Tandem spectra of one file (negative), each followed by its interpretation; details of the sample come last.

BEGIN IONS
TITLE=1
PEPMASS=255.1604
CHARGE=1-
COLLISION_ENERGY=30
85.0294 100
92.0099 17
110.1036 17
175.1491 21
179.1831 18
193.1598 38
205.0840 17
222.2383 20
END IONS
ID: Composition C14H23O4-; not identified further. Estimated probability 0.95. Retention time: 1.1 min.
Structure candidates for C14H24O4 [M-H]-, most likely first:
  CC(C)C1CCC(CO)CC1C=C(CO)C(=O)O 0.12
  none of these 0.88
Assigned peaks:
  85.0294 C4H5O2-
  175.1491 C13H19-
  193.1598 C13H21O-

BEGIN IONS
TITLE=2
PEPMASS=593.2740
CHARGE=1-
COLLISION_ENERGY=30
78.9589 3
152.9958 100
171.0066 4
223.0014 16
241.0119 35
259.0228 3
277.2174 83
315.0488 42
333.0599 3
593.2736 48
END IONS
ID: Fragments are those of a lysophosphatidylinositol. Mass fits LPI 18:3, C27H47O12P, as [M-H]-. Retention time: 1.2 min.
Assigned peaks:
  152.9958 C3H6O5P-
  171.0066 C3H8O6P-
  223.0014 C6H8O7P-
  241.0119 C6H10O8P-
  277.2174 C18H29O2-
  315.0488 C9H16O10P-
  593.2736 C27H46O12P- precursor

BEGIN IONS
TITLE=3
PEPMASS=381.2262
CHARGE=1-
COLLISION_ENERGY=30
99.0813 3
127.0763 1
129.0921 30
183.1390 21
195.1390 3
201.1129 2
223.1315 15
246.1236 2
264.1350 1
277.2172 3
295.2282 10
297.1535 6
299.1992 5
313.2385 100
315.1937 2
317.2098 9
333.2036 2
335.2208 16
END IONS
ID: Composition C19H34NaO6-; not identified further. Class: Fatty Acyls. This ion alone may not settle the call. Estimated probability 0.98. Retention time: 1.3 min.
Assigned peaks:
  129.0921 C7H13O2-
  183.1390 C11H19O2-
  223.1315 C11H20NaO3-
  295.2282 C18H31O3-
  313.2385 C18H33O4-
  317.2098 C18H30NaO3-
  335.2208 C18H32NaO4-

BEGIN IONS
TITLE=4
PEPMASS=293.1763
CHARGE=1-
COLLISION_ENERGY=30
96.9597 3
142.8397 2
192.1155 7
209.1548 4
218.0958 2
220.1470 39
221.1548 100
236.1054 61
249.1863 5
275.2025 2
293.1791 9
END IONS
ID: Composition C17H25O4-; not identified further. Class: Prenol lipids. Possibly formed in the source. Estimated probability 1.00. Retention time: 1.4 min.
Assigned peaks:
  220.1470 C14H20O2-•
  221.1548 C14H21O2-
  236.1054 C13H16O4-•
  249.1863 C16H25O2-
  293.1791 C17H25O4- precursor

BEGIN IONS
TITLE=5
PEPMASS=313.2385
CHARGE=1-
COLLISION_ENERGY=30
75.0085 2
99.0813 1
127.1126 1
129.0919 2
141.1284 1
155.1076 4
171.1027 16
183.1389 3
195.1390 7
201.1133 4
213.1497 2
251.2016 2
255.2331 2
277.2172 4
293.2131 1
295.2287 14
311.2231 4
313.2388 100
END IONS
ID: Composition C18H33O4-; not identified further. Class: Fatty Acyls. Possibly formed in the source. Estimated probability 1.00. Retention time: 1.1 min.
Assigned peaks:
  75.0085 C2H3O3-
  99.0813 C6H11O-
  127.1126 C8H15O-
  129.0919 C7H13O2-
  141.1284 C9H17O-
  155.1076 C9H15O2-
  171.1027 C9H15O3-
  183.1389 C11H19O2-
  195.1390 C12H19O2-
  201.1133 C10H17O4-
  213.1497 C12H21O3-
  251.2016 C16H27O2-
  255.2331 C16H31O2-
  277.2172 C18H29O2-
  295.2287 C18H31O3-
  313.2388 C18H33O4- precursor

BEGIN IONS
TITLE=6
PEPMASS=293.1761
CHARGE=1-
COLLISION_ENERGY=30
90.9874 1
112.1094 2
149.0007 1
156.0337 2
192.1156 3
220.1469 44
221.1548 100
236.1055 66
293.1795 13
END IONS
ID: Formula only (level 4): ion C17H25O4-; adduct uncertain. Retention time: 1.3 min.
Assigned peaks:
  220.1469 C14H20O2-•
  221.1548 C14H21O2-
  236.1055 C13H16O4-•

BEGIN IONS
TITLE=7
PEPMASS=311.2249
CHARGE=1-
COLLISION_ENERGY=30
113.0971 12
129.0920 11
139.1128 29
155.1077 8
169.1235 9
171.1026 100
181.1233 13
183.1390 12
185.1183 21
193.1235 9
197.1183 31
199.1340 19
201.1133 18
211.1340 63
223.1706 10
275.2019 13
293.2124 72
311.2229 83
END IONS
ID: Composition C18H31O4-; not identified further. Estimated probability 1.00. Retention time: 1.4 min.
Assigned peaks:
  113.0971 C7H13O-
  129.0920 C7H13O2-
  139.1128 C9H15O-
  155.1077 C9H15O2-
  169.1235 C10H17O2-
  171.1026 C9H15O3-
  181.1233 C11H17O2-
  183.1390 C11H19O2-
  185.1183 C10H17O3-
  193.1235 C12H17O2-
  197.1183 C11H17O3-
  199.1340 C11H19O3-
  201.1133 C10H17O4-
  211.1340 C12H19O3-
  223.1706 C14H23O2-
  275.2019 C18H27O2-
  293.2124 C18H29O3-
  311.2229 C18H31O4- precursor

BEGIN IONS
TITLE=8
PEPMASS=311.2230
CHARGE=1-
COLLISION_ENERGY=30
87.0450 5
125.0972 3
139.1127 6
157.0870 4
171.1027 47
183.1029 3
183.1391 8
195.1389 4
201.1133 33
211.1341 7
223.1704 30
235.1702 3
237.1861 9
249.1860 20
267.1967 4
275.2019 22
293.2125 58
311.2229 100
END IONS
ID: Composition C18H31O4-; not identified further. Class: Fatty Acyls. Estimated probability 1.00. Retention time: 1.1 min.
Assigned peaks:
  87.0450 C4H7O2-
  125.0972 C8H13O-
  139.1127 C9H15O-
  157.0870 C8H13O3-
  171.1027 C9H15O3-
  183.1029 C10H15O3-
  183.1391 C11H19O2-
  195.1389 C12H19O2-
  201.1133 C10H17O4-
  211.1341 C12H19O3-
  223.1704 C14H23O2-
  235.1702 C15H23O2-
  237.1861 C15H25O2-
  249.1860 C16H25O2-
  267.1967 C16H27O3-
  275.2019 C18H27O2-
  293.2125 C18H29O3-
  311.2229 C18H31O4- precursor

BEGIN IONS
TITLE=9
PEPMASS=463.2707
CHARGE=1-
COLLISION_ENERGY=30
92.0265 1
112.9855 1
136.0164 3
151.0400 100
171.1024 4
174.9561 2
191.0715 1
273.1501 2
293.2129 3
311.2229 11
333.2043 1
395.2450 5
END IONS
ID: Ion C26H39O7-, likely [M-H]- of C26H40O7; structure open. Estimated probability 0.85. Retention time: 1.2 min.
Assigned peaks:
  151.0400 C8H7O3-
  171.1024 C9H15O3-
  311.2229 C18H31O4-
  395.2450 C22H35O6-

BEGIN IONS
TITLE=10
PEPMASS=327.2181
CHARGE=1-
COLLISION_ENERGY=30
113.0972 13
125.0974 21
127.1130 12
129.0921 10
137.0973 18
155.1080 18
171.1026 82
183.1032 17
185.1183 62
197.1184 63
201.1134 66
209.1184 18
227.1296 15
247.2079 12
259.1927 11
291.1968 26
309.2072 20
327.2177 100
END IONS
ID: Ion C18H31O5-, likely [M-H]- of C18H32O5; structure open. Estimated probability 0.97. Retention time: 1.1 min.
Assigned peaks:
  113.0972 C7H13O-
  125.0974 C8H13O-
  127.1130 C8H15O-
  129.0921 C7H13O2-
  137.0973 C9H13O-
  155.1080 C9H15O2-
  171.1026 C9H15O3-
  183.1032 C10H15O3-
  185.1183 C10H17O3-
  197.1184 C11H17O3-
  201.1134 C10H17O4-
  209.1184 C12H17O3-
  227.1296 C12H19O4-
  247.2079 C17H27O-
  259.1927 C14H27O4-
  291.1968 C18H27O3-
  309.2072 C18H29O4-
  327.2177 C18H31O5- precursor

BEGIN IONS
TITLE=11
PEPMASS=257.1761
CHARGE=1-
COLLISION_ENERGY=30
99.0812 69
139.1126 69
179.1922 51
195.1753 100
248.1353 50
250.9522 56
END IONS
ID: Composition C14H25O4-; not identified further. Estimated probability 0.96. Retention time: 1.3 min.
Assigned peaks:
  99.0812 C6H11O-
  139.1126 C9H15O-
  195.1753 C13H23O-

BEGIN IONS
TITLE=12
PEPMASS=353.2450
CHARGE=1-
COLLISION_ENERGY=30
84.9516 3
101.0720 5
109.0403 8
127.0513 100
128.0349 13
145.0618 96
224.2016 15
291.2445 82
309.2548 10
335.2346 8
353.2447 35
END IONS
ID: Composition C19H33N2O4-; not identified further. Class: Carboxylic acids and derivatives. Possibly formed in the source. Estimated probability 1.00. Retention time: 1.5 min.
Assigned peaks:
  101.0720 C4H9N2O-
  109.0403 C5H5N2O-
  127.0513 C5H7N2O2-
  128.0349 C5H6NO3-
  145.0618 C5H9N2O3-
  224.2016 C14H26NO-
  291.2445 C18H31N2O-
  309.2548 C18H33N2O2-
  335.2346 C19H31N2O3-
  353.2447 C19H33N2O4- precursor

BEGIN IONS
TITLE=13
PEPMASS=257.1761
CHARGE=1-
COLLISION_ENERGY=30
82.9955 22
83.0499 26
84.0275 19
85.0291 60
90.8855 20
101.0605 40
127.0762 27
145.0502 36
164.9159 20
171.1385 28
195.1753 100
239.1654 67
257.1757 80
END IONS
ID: Composition C14H25O4-; not identified further. Class: Fatty Acyls. Estimated probability 1.00. Retention time: 1.2 min.
Assigned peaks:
  83.0499 C5H7O-
  85.0291 C4H5O2-
  101.0605 C5H9O2-
  127.0762 C7H11O2-
  145.0502 C6H9O4-
  171.1385 C10H19O2-
  195.1753 C13H23O-
  239.1654 C14H23O3-
  257.1757 C14H25O4- precursor

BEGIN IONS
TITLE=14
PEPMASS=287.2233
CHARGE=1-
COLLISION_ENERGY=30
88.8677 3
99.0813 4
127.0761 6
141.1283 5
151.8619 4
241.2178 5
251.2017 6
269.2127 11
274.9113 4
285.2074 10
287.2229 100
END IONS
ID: Composition C16H31O4-; not identified further. Class: Fatty Acyls. Estimated probability 1.00. Retention time: 1.4 min.
Assigned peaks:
  99.0813 C6H11O-
  127.0761 C7H11O2-
  141.1283 C9H17O-
  241.2178 C15H29O2-
  251.2017 C16H27O2-
  269.2127 C16H29O3-
  287.2229 C16H31O4- precursor

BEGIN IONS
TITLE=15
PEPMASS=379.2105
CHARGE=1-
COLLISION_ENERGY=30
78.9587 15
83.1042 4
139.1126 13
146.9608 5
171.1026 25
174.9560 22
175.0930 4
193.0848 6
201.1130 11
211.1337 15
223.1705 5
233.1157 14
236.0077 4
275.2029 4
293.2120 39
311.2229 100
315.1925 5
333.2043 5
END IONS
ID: Composition C19H32NaO6-; not identified further. This ion alone may not settle the call. Estimated probability 0.98. Retention time: 1.3 min.
Assigned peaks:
  139.1126 C9H15O-
  171.1026 C9H15O3-
  193.0848 C9H14NaO3-
  201.1130 C10H17O4-
  211.1337 C12H19O3-
  223.1705 C14H23O2-
  233.1157 C12H18NaO3-
  275.2029 C18H27O2-
  293.2120 C18H29O3-
  311.2229 C18H31O4-
  333.2043 C18H30NaO4-

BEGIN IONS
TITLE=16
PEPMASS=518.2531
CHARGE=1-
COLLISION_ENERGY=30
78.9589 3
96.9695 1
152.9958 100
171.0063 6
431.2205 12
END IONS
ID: [M-H]- of LPS 18:3, C24H42NO9P. Estimated probability 0.96. Retention time: 1.3 min.
Assigned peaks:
  152.9958 C3H6O5P-
  171.0063 C3H8O6P-
  431.2205 C21H36O7P-

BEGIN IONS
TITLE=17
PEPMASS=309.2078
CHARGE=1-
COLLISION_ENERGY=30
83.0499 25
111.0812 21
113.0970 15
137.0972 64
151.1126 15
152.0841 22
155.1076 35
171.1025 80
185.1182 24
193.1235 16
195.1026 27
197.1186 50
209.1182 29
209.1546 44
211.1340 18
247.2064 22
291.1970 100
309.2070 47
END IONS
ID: Composition C18H29O4-; not identified further. Estimated probability 1.00. Retention time: 1.2 min.
Assigned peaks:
  83.0499 C5H7O-
  111.0812 C7H11O-
  113.0970 C7H13O-
  137.0972 C9H13O-
  151.1126 C10H15O-
  152.0841 C9H12O2-•
  155.1076 C9H15O2-
  171.1025 C9H15O3-
  185.1182 C10H17O3-
  193.1235 C12H17O2-
  195.1026 C11H15O3-
  197.1186 C11H17O3-
  209.1182 C12H17O3-
  209.1546 C13H21O2-
  211.1340 C12H19O3-
  247.2064 C17H27O-
  291.1970 C18H27O3-
  309.2070 C18H29O4- precursor

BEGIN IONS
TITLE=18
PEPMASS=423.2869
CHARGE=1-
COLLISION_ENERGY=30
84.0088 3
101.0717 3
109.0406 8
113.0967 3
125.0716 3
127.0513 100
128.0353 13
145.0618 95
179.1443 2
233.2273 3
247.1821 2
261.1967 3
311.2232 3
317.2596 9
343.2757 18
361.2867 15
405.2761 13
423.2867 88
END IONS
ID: Ion C23H39N2O5-, likely [M-H]- of C23H40N2O5; structure open. Class: Carboxylic acids and derivatives. Estimated probability 0.99. Retention time: 1.1 min.
Assigned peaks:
  109.0406 C5H5N2O-
  127.0513 C5H7N2O2-
  128.0353 C5H6NO3-
  145.0618 C5H9N2O3-
  317.2596 C20H33N2O-
  343.2757 C22H35N2O-
  361.2867 C22H37N2O2-
  405.2761 C23H37N2O4-
  423.2867 C23H39N2O5- precursor

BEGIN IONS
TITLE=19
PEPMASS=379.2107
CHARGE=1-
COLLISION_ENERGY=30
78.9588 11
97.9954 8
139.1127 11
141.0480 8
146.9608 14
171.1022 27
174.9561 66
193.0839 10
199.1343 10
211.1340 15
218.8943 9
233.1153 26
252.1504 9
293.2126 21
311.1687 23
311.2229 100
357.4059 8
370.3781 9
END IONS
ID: Composition C19H32NaO6-; not identified further. This ion alone may not settle the call. Estimated probability 0.96. Retention time: 1.5 min.
Assigned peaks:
  139.1127 C9H15O-
  171.1022 C9H15O3-
  193.0839 C9H14NaO3-
  199.1343 C11H19O3-
  211.1340 C12H19O3-
  233.1153 C12H18NaO3-
  293.2126 C18H29O3-
  311.2229 C18H31O4-

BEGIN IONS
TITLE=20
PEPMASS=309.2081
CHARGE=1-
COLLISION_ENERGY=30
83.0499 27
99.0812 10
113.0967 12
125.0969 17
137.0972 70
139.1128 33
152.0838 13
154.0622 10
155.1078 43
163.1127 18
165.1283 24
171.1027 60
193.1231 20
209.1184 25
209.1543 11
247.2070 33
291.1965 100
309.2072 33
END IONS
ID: Composition C18H29O4-; not identified further. Estimated probability 1.00. Retention time: 1.3 min.
Assigned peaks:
  83.0499 C5H7O-
  99.0812 C6H11O-
  113.0967 C7H13O-
  125.0969 C8H13O-
  137.0972 C9H13O-
  139.1128 C9H15O-
  152.0838 C9H12O2-•
  155.1078 C9H15O2-
  163.1127 C11H15O-
  165.1283 C11H17O-
  171.1027 C9H15O3-
  193.1231 C12H17O2-
  209.1184 C12H17O3-
  209.1543 C13H21O2-
  247.2070 C17H27O-
  291.1965 C18H27O3-
  309.2072 C18H29O4- precursor

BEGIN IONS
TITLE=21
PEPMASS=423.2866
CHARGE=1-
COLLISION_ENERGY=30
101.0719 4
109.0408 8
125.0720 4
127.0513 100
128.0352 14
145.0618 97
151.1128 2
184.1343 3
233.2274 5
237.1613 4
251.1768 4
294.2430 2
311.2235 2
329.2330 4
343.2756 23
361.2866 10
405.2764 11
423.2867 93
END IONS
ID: Composition C23H39N2O5-; not identified further. Class: Carboxylic acids and derivatives. Estimated probability 1.00. Retention time: 1.4 min.
Assigned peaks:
  109.0408 C5H5N2O-
  125.0720 C6H9N2O-
  127.0513 C5H7N2O2-
  128.0352 C5H6NO3-
  145.0618 C5H9N2O3-
  233.2274 C17H29-
  237.1613 C13H21N2O2-
  329.2330 C18H33O5-
  343.2756 C22H35N2O-
  361.2866 C22H37N2O2-
  405.2764 C23H37N2O4-
  423.2867 C23H39N2O5- precursor

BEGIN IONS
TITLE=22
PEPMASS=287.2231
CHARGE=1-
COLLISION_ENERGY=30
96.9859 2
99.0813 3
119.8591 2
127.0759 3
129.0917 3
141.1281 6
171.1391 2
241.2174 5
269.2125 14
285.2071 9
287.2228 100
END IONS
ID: Composition C16H31O4-; not identified further. Class: Fatty Acyls. Estimated probability 1.00. Retention time: 1.3 min.
Assigned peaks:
  99.0813 C6H11O-
  127.0759 C7H11O2-
  129.0917 C7H13O2-
  141.1281 C9H17O-
  171.1391 C10H19O2-
  241.2174 C15H29O2-
  269.2125 C16H29O3-
  287.2228 C16H31O4- precursor

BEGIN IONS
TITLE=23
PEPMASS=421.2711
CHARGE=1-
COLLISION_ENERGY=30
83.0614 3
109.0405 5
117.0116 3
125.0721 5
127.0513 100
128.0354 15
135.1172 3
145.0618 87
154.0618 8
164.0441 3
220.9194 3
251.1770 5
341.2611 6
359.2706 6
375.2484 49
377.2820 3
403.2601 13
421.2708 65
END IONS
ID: Ion C23H37N2O5-, likely [M-H]- of C23H38N2O5; structure open. Class: Carboxylic acids and derivatives. Estimated probability 0.97. Retention time: 1.1 min.
Assigned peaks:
  109.0405 C5H5N2O-
  125.0721 C6H9N2O-
  127.0513 C5H7N2O2-
  128.0354 C5H6NO3-
  145.0618 C5H9N2O3-
  251.1770 C14H23N2O2-
  341.2611 C22H33N2O-
  359.2706 C22H35N2O2-
  403.2601 C23H35N2O4-
  421.2708 C23H37N2O5- precursor

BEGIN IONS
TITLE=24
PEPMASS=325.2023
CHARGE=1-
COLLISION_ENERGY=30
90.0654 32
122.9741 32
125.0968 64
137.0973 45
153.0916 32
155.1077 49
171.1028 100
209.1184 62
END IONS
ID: Composition C18H29O5-; not identified further. Estimated probability 1.00. Retention time: 1.3 min.
Assigned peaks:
  125.0968 C8H13O-
  137.0973 C9H13O-
  153.0916 C9H13O2-
  155.1077 C9H15O2-
  171.1028 C9H15O3-
  209.1184 C12H17O3-

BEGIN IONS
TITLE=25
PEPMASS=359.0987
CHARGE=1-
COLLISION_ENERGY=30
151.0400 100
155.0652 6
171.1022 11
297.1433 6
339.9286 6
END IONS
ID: Composition C15H19O10-; not identified further. Class: Organooxygen compounds. Estimated probability 0.94. Retention time: 1.1 min.
Structure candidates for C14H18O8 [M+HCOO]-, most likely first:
  COC(=O)c1ccc(OC2OC(CO)C(O)C(O)C2O)cc1 0.07
  COC(=O)c1ccccc1OC1OC(CO)C(O)C(O)C1O 0.04
  none of these 0.89
Assigned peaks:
  151.0400 C8H7O3-
  171.1022 C9H15O3-

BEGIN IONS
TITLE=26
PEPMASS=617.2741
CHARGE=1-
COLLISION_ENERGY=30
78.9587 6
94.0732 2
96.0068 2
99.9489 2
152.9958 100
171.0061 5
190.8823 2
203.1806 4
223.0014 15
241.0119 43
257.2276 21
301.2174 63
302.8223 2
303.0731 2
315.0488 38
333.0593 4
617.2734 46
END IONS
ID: [M-H]- of LPI 20:5, C29H47O12P (rule-based lipid annotation). Retention time: 1.2 min.
Assigned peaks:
  78.9587 O3P-
  152.9958 C3H6O5P-
  171.0061 C3H8O6P-
  223.0014 C6H8O7P-
  241.0119 C6H10O8P-
  257.2276 C19H29-
  301.2174 C20H29O2-
  315.0488 C9H16O10P-
  333.0593 C9H18O11P-
  617.2734 C29H46O12P- precursor

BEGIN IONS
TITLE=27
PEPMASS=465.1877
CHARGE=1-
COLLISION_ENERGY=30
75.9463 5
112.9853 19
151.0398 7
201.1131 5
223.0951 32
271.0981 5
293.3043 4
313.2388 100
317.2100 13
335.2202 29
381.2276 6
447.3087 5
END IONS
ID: Unknown. Retention time: 1.5 min.

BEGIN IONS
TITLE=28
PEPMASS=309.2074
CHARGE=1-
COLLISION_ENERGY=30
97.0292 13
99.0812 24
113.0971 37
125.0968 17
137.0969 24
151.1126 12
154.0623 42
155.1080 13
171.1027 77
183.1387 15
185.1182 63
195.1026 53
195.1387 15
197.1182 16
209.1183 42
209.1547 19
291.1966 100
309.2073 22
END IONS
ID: Composition C18H29O4-; not identified further. Estimated probability 1.00. Retention time: 1.1 min.
Assigned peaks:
  97.0292 C5H5O2-
  99.0812 C6H11O-
  113.0971 C7H13O-
  125.0968 C8H13O-
  137.0969 C9H13O-
  151.1126 C10H15O-
  155.1080 C9H15O2-
  171.1027 C9H15O3-
  183.1387 C11H19O2-
  185.1182 C10H17O3-
  195.1026 C11H15O3-
  195.1387 C12H19O2-
  197.1182 C11H17O3-
  209.1183 C12H17O3-
  209.1547 C13H21O2-
  291.1966 C18H27O3-
  309.2073 C18H29O4- precursor

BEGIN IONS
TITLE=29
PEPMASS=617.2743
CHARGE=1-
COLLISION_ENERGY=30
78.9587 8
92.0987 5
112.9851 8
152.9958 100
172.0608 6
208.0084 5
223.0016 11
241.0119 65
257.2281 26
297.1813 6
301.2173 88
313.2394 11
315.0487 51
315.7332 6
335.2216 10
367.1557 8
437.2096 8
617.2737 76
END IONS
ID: lysophosphatidylinositol; LPI 20:5; C29H47O12P; [M-H]-. Double-bond position and branching are not determined. Retention time: 1.4 min.
Assigned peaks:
  78.9587 O3P-
  152.9958 C3H6O5P-
  223.0016 C6H8O7P-
  241.0119 C6H10O8P-
  257.2281 C19H29-
  301.2173 C20H29O2-
  313.2394 C18H33O4-
  315.0487 C9H16O10P-
  335.2216 C20H31O4-
  437.2096 C23H34O6P-
  617.2737 C29H46O12P- precursor

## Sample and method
Organism or sample type: Helicoverpa armigera
MS platform: Thermo Fusion Tribrid Orbitrap
Medium: artificial diet
Time: mid response (12-24 h)
Treatment: artificial diet (control)
Material: whole larvae
Method: negative mode
This injection: sample source: Mid
Project: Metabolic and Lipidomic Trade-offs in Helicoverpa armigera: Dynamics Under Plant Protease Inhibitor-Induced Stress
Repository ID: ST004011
